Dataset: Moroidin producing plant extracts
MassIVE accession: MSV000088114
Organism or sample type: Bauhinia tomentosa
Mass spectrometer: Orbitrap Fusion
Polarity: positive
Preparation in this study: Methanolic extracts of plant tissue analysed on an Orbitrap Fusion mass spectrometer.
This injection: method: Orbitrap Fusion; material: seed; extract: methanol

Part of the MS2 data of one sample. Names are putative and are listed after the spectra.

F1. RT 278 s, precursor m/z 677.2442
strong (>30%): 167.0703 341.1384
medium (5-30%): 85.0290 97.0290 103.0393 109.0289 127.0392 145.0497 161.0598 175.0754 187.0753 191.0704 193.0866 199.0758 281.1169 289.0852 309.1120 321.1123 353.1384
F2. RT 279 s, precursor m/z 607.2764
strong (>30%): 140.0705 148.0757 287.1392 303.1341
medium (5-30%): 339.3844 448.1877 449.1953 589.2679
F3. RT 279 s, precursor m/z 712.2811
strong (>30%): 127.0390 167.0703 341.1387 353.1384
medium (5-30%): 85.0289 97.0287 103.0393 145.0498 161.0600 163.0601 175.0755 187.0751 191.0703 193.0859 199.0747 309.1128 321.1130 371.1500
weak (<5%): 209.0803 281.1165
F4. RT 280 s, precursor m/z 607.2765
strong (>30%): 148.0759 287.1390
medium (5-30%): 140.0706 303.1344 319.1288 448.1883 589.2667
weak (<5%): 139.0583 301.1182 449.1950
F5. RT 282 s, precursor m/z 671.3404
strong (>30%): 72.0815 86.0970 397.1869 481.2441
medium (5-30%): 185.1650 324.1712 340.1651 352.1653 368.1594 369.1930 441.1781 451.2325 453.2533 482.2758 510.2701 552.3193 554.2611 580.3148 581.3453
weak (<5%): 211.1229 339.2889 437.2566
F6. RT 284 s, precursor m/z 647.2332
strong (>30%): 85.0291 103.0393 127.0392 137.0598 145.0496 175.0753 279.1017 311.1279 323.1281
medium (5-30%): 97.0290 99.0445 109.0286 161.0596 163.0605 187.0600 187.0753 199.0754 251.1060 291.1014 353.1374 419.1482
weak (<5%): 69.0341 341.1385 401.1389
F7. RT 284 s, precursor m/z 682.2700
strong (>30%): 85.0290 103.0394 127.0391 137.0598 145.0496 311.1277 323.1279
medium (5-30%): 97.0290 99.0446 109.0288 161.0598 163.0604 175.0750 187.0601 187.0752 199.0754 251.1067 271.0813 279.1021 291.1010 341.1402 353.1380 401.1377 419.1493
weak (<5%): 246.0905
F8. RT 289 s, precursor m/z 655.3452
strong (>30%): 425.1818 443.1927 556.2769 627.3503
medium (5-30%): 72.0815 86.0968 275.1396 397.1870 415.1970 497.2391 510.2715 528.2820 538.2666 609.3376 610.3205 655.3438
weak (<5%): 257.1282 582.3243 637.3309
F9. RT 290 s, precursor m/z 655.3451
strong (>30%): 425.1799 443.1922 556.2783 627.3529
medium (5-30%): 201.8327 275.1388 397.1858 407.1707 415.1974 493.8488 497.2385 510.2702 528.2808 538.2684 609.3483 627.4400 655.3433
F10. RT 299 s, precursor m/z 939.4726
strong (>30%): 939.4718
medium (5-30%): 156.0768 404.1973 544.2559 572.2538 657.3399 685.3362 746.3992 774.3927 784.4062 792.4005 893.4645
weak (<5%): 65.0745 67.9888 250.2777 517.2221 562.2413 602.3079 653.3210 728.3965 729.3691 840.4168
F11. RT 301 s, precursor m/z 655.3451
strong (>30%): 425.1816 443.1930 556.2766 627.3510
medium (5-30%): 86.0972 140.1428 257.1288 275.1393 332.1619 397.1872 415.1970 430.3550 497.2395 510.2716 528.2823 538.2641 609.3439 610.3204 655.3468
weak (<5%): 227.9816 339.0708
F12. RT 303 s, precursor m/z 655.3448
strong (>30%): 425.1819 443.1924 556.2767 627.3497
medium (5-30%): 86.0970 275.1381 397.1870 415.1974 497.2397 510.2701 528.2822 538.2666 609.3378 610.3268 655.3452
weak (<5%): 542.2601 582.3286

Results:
F1 (677.2442): Main product ions: 353.1384 C21H21O5+, 341.1384 C20H21O5+, 187.0753 C12H11O2+, 175.0754 C11H11O2+, 167.0703 C9H11O3+, 127.0392 C6H7O3+. Ion formula C33H41O15+; adduct and structure open. (p = 1.00)
F2 (607.2764): Peaks explained: 287.1392 C16H19N2O3+, 148.0757 C9H10NO+, 140.0705 C7H10NO2+. Ion C32H39N4O8+, likely [M+H]+ of C32H38N4O8; structure open. Likely class: Tetrapyrroles and derivatives. (p = 0.93)
F3 (712.2811): Fragments: 353.1384 C21H21O5+, 341.1387 C20H21O5+, 167.0703 C9H11O3+, 127.0390 C6H7O3+. Ion C33H46NO16+, likely [M+NH4]+ of C33H42O16; structure open. (p = 0.99)
F4 (607.2765): Fragment formulas: 287.1390 C16H19N2O3+, 148.0759 C9H10NO+, 140.0706 C7H10NO2+. Ion C32H39N4O8+, likely [M+H]+ of C32H38N4O8; structure open. Likely class: Tetrapyrroles and derivatives. (p = 0.93)
F5 (671.3404): No confident match or formula.
F6 (647.2332): Ion formula C32H39O14+; adduct and structure open.
F7 (682.2700): Ion C32H44NO15+, likely [M+NH4]+ of C32H40O15; structure open.
Possible structures for C32H40O15 [M+NH4]+ (probability): COc1cc(C2Oc3c(OC)cc(C=CCOC4OC(COC(=O)CC(C)(O)CC(=O)O)C(O)C(O)C4O)cc3C2CO)ccc1O (in silico) 0.11 | COc1cc(C2Oc3c(OC)cc(C=CCO)cc3C2CO)ccc1OC1OC(COC(=O)CC(C)(O)CC(=O)O)C(O)C(O)C1O (in silico) 0.05 | none of these 0.84
F8 (655.3452): Main product ions: 556.2769 C28H38N5O7+, 443.1927 C22H27N4O6+, 425.1818 C22H25N4O5+. Ion C33H47N6O8+, likely [M+H]+ of C33H46N6O8; structure open. Likely class: Carboxylic acids and derivatives. (p = 0.97)
F9 (655.3451): Ion C33H47N6O8+, likely [M+H]+ of C33H46N6O8; structure open. Likely class: Carboxylic acids and derivatives.
F10 (939.4726): Unknown.
F11 (655.3451): Ion C33H47N6O8+, likely [M+H]+ of C33H46N6O8; structure open. Likely class: Carboxylic acids and derivatives.
F12 (655.3448): Ion C33H47N6O8+, likely [M+H]+ of C33H46N6O8; structure open. Likely class: Carboxylic acids and derivatives.
